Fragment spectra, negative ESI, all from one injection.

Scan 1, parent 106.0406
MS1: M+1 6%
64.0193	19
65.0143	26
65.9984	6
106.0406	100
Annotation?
Likely formula C5H5N3 ([M-H]-, ion C5H4N3-). Estimated probability 0.95. Observed at 0.1 min. CE 30.

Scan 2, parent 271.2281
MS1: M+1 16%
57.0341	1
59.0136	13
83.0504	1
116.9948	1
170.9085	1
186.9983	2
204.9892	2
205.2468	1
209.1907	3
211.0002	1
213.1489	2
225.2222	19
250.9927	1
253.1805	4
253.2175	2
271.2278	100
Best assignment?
Composition C16H31O3-; not identified further. Estimated probability 0.97. Observed at 1.3 min. CE 30.

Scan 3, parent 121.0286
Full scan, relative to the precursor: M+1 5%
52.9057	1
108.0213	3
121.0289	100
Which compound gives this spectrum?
Composition C7H5O2-; not identified further. Estimated probability 1.00. Observed at 1.3 min. CE 30.
Structure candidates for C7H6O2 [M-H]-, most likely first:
2-Hydroxybenzaldehyde, O=Cc1ccccc1O 10%
4-hydroxybenzaldehyde, O=Cc1ccc(O)cc1 5%
other 85%

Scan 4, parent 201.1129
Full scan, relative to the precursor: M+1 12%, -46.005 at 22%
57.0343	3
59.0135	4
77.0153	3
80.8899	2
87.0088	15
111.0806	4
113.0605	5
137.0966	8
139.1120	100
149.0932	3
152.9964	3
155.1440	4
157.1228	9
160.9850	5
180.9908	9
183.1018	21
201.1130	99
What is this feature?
Composition C10H17O4-; not identified further. Class: Fatty Acyls. Estimated probability 0.96. Observed at 1.4 min. CE 30.

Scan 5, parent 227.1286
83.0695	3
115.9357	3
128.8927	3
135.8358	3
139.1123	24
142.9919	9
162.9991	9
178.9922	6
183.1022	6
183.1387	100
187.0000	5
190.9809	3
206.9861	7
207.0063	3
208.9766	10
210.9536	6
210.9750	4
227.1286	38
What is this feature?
Likely formula C12H20O4 ([M-H]-, ion C12H19O4-). Estimated probability 0.99. Observed at 1.4 min. CE 30.
Structure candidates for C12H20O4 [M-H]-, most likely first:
5-Heptyltetrahydro-2-oxo-3-furancarboxylic acid, CCCCCCCC1CC(C(=O)O)C(=O)O1 5%
CCCCCCC1C(=O)OC(C)C1C(=O)O (in silico) 5%
other 90%

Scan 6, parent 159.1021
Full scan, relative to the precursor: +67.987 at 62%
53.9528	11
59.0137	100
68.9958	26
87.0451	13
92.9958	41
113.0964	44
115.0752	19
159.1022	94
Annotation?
Composition C8H15O3-; not identified further. Estimated probability 0.99. Observed at 1.4 min. CE 30.

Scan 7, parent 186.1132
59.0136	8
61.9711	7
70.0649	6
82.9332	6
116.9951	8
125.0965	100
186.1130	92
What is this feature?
Likely formula C9H17NO3 ([M-H]-, ion C9H16NO3-). Estimated probability 0.93. Observed at 1.5 min. CE 30.

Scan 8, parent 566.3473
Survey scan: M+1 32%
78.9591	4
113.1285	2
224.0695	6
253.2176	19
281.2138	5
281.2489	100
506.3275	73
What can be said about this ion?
LPC 18:1, C26H52NO7P, [M+HCOO]-; lysophosphatidylcholine by its class-specific fragments. The chain is known only by its carbons and double bonds. Observed at 1.5 min. CE 30.

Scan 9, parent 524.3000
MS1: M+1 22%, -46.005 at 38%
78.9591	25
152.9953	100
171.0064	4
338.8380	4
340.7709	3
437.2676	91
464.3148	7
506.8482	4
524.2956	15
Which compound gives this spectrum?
Composition C24H47NO9P-; not identified further. Class: Glycerophospholipids. Estimated probability 1.00. Observed at 1.5 min. CE 30.

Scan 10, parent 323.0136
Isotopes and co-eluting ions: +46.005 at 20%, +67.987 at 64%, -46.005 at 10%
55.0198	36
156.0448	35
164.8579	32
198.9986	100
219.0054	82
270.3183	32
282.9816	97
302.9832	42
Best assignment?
No annotation. Observed at 1.7 min. CE 30.

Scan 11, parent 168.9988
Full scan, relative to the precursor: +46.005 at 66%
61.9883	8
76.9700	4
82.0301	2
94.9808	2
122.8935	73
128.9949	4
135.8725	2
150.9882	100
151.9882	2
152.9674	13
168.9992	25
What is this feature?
Unknown. Observed at 1.9 min. CE 30.

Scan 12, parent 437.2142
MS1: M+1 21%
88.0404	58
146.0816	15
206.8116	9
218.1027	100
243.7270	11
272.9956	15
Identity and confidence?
Composition C18H33N2O10-; not identified further. Class: Organooxygen compounds. Estimated probability 1.00. Observed at 2.1 min. CE 30.

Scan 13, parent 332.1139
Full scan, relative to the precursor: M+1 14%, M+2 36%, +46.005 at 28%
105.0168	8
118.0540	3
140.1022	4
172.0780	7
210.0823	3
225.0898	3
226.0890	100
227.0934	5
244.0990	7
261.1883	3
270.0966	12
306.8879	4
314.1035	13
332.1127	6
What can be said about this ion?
Unassigned. Observed at 2.2 min. CE 30.

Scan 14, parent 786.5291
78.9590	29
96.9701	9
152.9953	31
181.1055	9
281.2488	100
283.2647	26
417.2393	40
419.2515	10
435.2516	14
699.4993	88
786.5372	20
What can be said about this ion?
PS 18:1_18:1, C42H78NO10P, [M-H]-; phosphatidylserine by its class-specific fragments. Chain lengths come from the fragments; sn-positions and double-bond positions are open. Observed at 2.5 min. CE 30.

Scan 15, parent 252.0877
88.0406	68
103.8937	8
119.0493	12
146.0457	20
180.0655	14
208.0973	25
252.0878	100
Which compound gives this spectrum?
N-Lactoyl-tyrosine (N-Lac-Tyr), C12H15NO5, [M-H]-, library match (level 2). SMILES CC(O)C(O)=NC(Cc1ccc(O)cc1)C(=O)O. Class: Organic acids and derivatives / Carboxylic acids and derivatives. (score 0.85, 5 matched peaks). Observed at 2.5 min. CE 30.

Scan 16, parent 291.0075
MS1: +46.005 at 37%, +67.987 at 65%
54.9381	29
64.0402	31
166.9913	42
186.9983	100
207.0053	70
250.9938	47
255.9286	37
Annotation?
No confident match or formula. Observed at 2.6 min. CE 30.

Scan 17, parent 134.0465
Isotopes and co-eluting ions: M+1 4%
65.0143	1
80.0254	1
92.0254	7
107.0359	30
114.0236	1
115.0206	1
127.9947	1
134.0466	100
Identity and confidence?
Composition C5H4N5-; not identified further. Estimated probability 1.00. Observed at 2.9 min. CE 30.

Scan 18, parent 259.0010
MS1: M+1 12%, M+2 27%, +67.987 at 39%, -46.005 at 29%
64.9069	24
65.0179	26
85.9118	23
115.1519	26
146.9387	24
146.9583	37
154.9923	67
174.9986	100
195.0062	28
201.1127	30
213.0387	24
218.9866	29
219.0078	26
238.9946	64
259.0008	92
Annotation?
Unassigned. Observed at 3.9 min. CE 30.

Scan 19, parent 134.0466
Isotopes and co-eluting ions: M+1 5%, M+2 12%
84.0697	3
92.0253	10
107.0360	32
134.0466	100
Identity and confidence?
Composition C5H4N5-; not identified further. Estimated probability 0.92. Observed at 4.0 min. CE 30.

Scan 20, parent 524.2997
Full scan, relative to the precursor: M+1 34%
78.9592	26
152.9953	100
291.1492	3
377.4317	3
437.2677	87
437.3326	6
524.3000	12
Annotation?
[M-H]- of LPS 18:0, C24H48NO9P. Estimated probability 0.97. Observed at 4.4 min. CE 30.

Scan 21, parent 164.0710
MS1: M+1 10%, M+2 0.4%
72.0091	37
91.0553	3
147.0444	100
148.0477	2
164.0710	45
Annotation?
Phenylalanine, NC(Cc1ccccc1)C(=O)O; C9H11NO2, [M-H]-. No standard was run. Class: Carboxylic acids and derivatives. Estimated probability 0.97. Observed at 4.8 min. CE 30.
Structure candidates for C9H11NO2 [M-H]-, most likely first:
Phenylalanine, NC(Cc1ccccc1)C(=O)O 97%
other 3%

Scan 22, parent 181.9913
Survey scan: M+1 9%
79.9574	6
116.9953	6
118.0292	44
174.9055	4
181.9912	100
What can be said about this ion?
Likely formula C7H5NO3S ([M-H]-, ion C7H4NO3S-). Estimated probability 0.98. Observed at 4.8 min. CE 30.
Structure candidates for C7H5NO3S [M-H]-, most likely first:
Saccharin, O=C1NS(=O)(=O)c2ccccc21 11%
other 89%

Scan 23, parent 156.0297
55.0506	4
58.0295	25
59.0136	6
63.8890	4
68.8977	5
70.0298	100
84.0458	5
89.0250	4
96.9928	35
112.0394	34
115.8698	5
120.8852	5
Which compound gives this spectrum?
Composition C6H6NO4-; not identified further. Estimated probability 1.00. Observed at 5.0 min. CE 30.

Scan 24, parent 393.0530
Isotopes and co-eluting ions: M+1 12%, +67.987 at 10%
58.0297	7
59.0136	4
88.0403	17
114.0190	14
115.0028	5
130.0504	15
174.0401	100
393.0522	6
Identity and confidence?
Ion C11H13N4O12-; neutral C11H14N4O12, RDBE 7; structure open. Observed at 5.0 min. CE 30.

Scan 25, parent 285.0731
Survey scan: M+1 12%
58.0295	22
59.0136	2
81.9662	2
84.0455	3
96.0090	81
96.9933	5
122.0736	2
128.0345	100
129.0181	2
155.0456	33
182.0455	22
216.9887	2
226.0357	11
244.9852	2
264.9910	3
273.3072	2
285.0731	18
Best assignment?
Composition C11H13N2O7-; not identified further. Class: Carboxylic acids and derivatives. Estimated probability 1.00. Observed at 5.6 min. CE 30.

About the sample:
Instrument: Thermo Q Exactive HF hybrid Orbitrap
Run details: run type: pooled QC; chromatography: HILIC; XBridge BEH Amide (100 x 2.1mm,2.5um); material: HEK cells
Title: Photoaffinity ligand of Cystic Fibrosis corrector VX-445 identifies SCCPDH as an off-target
